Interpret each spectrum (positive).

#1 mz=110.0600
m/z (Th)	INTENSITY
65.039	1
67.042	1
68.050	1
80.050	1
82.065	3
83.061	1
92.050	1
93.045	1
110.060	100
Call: Ion formula C6H8NO+; adduct and structure open. RT = 0.3 min

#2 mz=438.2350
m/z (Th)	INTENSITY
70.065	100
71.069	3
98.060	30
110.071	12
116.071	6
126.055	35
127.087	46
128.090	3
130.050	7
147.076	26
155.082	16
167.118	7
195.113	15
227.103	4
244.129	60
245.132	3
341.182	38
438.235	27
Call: Ion C20H32N5O6+, likely [M+H]+ of C20H31N5O6; structure open. RT = 0.4 min.
Ranked candidates for C20H31N5O6 [M+H]+: NC(=O)CCC(NC(=O)C1CCCN1C(=O)C1CCCN1C(=O)C1CCCN1)C(=O)O (in silico): 22%; something else: 78%

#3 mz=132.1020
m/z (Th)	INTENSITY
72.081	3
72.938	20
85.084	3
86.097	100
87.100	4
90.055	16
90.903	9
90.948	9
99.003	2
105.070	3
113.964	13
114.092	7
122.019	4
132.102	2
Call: Main product ions: 114.092 C6H12NO+, 90.055 C3H8NO2+, 86.097 C5H12N+. Ion C6H14NO2+, likely [M+H]+ of C6H13NO2; structure open. Likely class: Carboxylic acids and derivatives. RT = 0.4 min.
Ranked candidates for C6H13NO2 [M+H]+: Leucine, CC(C)CC(N)C(=O)O: 14%; Isoleucine, CCC(C)C(N)C(=O)O: 12%; Norleucine, CCCCC(N)C(=O)O: 5%; something else: 69%

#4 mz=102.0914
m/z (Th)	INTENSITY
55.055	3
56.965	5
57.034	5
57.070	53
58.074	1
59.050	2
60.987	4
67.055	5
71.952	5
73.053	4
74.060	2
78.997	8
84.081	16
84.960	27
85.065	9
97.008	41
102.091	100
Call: Main product ions: 85.065 C5H9O+, 84.081 C5H10N+, 67.055 C5H7+, 57.070 C4H9+, 57.034 C3H5O+, 55.055 C4H7+. Ion formula C5H12NO+; adduct and structure open. RT = 0.7 min

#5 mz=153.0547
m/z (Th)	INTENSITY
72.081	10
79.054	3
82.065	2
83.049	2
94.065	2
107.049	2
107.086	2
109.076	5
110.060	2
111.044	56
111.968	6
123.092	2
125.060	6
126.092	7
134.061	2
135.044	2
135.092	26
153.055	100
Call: Peaks explained: 125.060 C7H9O2+, 111.044 C6H7O2+, 107.049 C7H7O+, 79.054 C6H7+. Ion formula C8H9O3+; adduct and structure open. RT = 1.2 min

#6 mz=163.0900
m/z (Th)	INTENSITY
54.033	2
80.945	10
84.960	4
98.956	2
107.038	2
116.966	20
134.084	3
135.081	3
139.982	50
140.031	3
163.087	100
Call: Not annotated. RT = 1.5 min

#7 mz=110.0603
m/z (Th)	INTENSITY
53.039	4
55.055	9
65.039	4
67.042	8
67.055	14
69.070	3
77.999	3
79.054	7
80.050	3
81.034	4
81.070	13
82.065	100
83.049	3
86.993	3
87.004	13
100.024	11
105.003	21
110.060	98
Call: Assigned ions: 82.065 C5H8N+, 67.055 C5H7+. Ion formula C6H8NO+; adduct and structure open. May be an in-source fragment. RT = 2.2 min

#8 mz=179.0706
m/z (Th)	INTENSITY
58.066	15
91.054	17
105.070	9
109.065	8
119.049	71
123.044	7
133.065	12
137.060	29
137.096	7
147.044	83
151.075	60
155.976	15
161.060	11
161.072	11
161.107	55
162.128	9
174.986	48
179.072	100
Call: Ion formula C10H11O3+; adduct and structure open. RT = 2.3 min

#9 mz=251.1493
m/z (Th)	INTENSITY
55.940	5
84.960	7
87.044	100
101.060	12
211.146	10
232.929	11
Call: Ion C11H23O6+, likely [M+H]+ of C11H22O6; structure open. RT = 2.6 min

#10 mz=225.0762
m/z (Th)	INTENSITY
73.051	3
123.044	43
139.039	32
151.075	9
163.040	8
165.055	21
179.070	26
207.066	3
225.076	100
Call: Peaks explained: 179.070 C10H11O3+, 139.039 C7H7O3+, 123.044 C7H7O2+. Ion C11H13O5+, likely [M+H]+ of C11H12O5; structure open. RT = 2.7 min

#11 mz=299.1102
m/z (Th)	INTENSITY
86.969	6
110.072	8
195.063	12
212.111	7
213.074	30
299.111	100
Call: Ion formula C12H20NaO7+; adduct and structure open. RT = 3.1 min

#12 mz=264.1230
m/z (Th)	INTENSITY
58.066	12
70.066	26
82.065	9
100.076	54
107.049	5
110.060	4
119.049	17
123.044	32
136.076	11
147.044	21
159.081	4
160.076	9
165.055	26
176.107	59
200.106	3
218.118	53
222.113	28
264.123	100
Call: Ion C14H18NO4+, likely [M+H]+ of C14H17NO4; structure open. Likely class: Carboxylic acids and derivatives. RT = 3.2 min.
Ranked candidates for C14H17NO4 [M+H]+: CC(=O)C=C(C)NC(Cc1ccc(O)cc1)C(=O)O (in silico): 11%; something else: 89%

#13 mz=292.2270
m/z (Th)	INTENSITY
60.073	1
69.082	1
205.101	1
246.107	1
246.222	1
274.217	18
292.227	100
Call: Peaks explained: 274.217 C18H28NO+, 246.222 C17H28N+. Ion formula C18H30NO2+; adduct and structure open. RT = 4.0 min.
Ranked candidates: CC12CCC3C(CCC4C(=O)NCCC43C)C1CCC2O as [M+H]+: 11%; CC12CCC3C(CCC45CC34CCC5=O)C1CCC2O as [M+NH4]+: 5%; CC12CCC3C(CCC4NC(=O)CCC43C)C1CCC2O as [M+H]+: 5%; something else: 79%

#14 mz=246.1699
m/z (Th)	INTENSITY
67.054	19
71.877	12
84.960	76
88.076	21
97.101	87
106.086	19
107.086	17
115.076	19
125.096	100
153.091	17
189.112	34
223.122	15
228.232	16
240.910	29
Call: Fragment formulas: 189.112 C9H17O4+, 125.096 C8H13O+, 97.101 C7H13+. Ion formula C12H24NO4+; adduct and structure open. RT = 4.6 min

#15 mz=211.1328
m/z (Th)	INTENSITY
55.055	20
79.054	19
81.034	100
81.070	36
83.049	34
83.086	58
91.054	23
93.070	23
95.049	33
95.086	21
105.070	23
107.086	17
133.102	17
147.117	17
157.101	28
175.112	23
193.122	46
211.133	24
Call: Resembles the [M+H-H2O]+ spectrum of Brassylic acid (O=C(O)CCCCCCCCCCCC(=O)O, m/z 227.1642); the precursor differs by -CH4. Ion formula C12H19O3+. The scaffold is a hypothesis. RT = 4.7 min

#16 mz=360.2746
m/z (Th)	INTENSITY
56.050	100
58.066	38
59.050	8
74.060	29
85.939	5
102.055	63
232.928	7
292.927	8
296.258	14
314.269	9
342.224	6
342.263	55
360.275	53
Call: Ion C19H38NO5+, likely [M+H]+ of C19H37NO5; structure open. RT = 4.8 min

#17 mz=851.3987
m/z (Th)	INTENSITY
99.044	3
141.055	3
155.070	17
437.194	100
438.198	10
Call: Fragments: 437.194 C24H30NaO6+, 155.070 C8H11O3+. Ion formula C48H60NaO12+; adduct and structure open. RT = 5.6 min

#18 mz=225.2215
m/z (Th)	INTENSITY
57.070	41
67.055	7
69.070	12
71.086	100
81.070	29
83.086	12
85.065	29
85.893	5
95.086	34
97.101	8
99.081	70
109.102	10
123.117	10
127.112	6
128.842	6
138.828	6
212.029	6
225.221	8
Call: Ion formula C15H29O+; adduct and structure open. RT = 6.4 min

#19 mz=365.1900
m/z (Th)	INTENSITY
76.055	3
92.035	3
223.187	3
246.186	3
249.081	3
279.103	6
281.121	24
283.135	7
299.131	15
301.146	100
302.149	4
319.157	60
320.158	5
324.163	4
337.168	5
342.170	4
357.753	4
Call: No confident match or formula. RT = 7.5 min

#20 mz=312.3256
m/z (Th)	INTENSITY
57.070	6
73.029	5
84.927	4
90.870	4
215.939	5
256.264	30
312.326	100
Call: Ion formula C20H42NO+; adduct and structure open. RT = 8.6 min

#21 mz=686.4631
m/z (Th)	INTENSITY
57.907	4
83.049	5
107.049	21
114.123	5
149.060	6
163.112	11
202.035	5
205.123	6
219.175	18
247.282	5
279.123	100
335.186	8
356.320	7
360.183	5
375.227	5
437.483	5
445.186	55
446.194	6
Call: Ion C40H64NO8+, likely [M+NH4]+ of C40H60O8; structure open. RT = 8.7 min.
Ranked candidates for C40H60O8 [M+NH4]+: CC(C)(C)c1cc(CCC(=O)OCC2(COC(=O)CCc3cc(C(C)(C)C)c(O)c(C(C)(C)C)c3)COCOC2)cc(C(C)(C)C)c1O (in silico): 19%; CC(COC=O)(COC(=O)CCc1cc(C(C)(C)C)c(O)c(C(C)(C)C)c1)COC(=O)CCc1cc(C(C)(C)C)c(O)c(C(C)(C)C)c1: 5%; something else: 76%

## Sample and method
Organism: Homo sapiens
Mass spectrometer: Q Exactive
Preparation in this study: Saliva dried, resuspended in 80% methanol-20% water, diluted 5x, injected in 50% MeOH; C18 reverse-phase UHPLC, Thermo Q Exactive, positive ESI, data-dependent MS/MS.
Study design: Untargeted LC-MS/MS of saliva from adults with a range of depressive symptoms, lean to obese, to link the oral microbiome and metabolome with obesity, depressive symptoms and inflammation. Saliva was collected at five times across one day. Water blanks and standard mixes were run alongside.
This injection: time: 12:00 h; material: saliva; extract: 80% methanol
Title: SEED - Saliva Dataset
Tags: saliva, human, SEED
